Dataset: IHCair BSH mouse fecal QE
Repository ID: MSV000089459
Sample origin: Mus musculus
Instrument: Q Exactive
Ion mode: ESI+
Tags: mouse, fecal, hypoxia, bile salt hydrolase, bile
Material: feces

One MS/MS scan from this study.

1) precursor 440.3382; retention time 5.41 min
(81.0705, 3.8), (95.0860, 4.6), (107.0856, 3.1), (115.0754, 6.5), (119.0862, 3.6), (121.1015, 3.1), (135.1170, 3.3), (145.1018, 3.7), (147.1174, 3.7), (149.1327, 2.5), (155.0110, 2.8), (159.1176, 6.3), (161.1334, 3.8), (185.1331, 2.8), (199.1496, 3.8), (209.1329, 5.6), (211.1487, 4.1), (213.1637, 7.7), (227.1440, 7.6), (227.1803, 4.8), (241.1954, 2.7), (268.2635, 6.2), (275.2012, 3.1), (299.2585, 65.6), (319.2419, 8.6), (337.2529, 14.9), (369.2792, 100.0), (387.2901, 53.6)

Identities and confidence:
1 (440.3382): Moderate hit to Cholic Acid, Methyl Ester, COC(=O)CCC(C)C1CCC2C3C(O)CC4CC(O)CCC4(C)C3CC(O)C12C; C25H42O5 as [M+NH4]+. The formula is firmer than the structure.
